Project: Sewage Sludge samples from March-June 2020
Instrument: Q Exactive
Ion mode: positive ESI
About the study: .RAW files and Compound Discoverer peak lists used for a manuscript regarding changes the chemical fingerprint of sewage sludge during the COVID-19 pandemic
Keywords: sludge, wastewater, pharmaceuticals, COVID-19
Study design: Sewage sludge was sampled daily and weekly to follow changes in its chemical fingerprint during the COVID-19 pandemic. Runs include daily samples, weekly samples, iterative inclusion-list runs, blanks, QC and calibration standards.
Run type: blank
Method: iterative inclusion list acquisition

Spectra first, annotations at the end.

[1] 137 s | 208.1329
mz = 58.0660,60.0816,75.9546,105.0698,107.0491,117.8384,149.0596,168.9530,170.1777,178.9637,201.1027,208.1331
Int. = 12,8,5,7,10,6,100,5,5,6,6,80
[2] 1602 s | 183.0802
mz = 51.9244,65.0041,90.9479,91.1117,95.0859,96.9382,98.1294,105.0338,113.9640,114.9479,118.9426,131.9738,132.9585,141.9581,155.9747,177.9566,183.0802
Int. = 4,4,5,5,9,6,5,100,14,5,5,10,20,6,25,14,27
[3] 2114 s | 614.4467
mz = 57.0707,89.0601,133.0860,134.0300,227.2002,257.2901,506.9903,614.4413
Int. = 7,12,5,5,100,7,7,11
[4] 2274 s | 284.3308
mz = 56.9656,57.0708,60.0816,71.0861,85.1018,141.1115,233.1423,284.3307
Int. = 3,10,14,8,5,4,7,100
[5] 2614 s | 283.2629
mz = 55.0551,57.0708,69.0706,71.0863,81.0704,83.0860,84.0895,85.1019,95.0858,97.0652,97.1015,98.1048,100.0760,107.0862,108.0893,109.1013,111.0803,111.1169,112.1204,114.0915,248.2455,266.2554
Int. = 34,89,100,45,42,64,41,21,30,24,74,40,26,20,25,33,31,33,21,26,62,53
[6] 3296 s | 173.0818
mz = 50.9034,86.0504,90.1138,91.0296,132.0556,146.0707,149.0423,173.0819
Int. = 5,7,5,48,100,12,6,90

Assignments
1 (208.1329): Ion formula C12H18NO2+; adduct and structure open.
Assigned peaks: 58.0660: C3H8N+ | 60.0816: C3H10N+ | 105.0698: C8H9+ | 107.0491: C7H7O+ | 149.0596: C9H9O2+ (C3H9N lost) | 208.1331: C12H18NO2+ precursor
2 (183.0802): Benzophenone, O=C(c1ccccc1)c1ccccc1; C13H10O, [M+H]+. No standard was run. Confidence 0.91.
Possible structures for C13H10O [M+H]+ (probability): Benzophenone, O=C(c1ccccc1)c1ccccc1, p=0.91 | none of these, p=0.09
Assigned peaks: 105.0338: C7H5O+ benzoyl | 183.0802: C13H11O+ precursor
3 (614.4467): Ion C30H64NO11+, likely [M+NH4]+ of C30H60O11; structure open. Confidence 0.96.
Possible structures for C30H60O11 [M+NH4]+ (probability): CCCCCCCCCCCC(=O)OCCOCCOCCOCCOCCOCCOCCOCCOCCO, p=0.59 | none of these, p=0.41
Assigned peaks: 57.0707: C4H9+ | 89.0601: C4H9O2+ | 133.0860: C6H13O3+ | 227.2002: C14H27O2+
4 (284.3308): Ion formula C19H42N+; adduct and structure open.
Assigned peaks: 57.0708: C4H9+ | 60.0816: C3H10N+ | 71.0861: C5H11+ | 85.1018: C6H13+ | 284.3307: C19H42N+ precursor
5 (283.2629): Ion formula C18H35O2+; adduct and structure open.
Assigned peaks: 55.0551: C4H7+ | 57.0708: C4H9+ | 69.0706: C5H9+ | 71.0863: C5H11+ | 81.0704: C6H9+ | 83.0860: C6H11+ | 85.1019: C6H13+ | 95.0858: C7H11+ | 97.0652: C6H9O+ | 97.1015: C7H13+ | 107.0862: C8H11+ | 109.1013: C8H13+ | 111.0803: C7H11O+ | 111.1169: C8H15+
6 (173.0818): Ion formula C9H9N4+; adduct and structure open. This ion alone may not settle the call. Confidence 0.98.
Assigned peaks: 91.0296: C5H3N2+ (C4H6N2 lost) | 132.0556: C7H6N3+ (C2H3N lost) | 146.0707: C8H8N3+ (HCN lost) | 173.0819: C9H9N4+ precursor
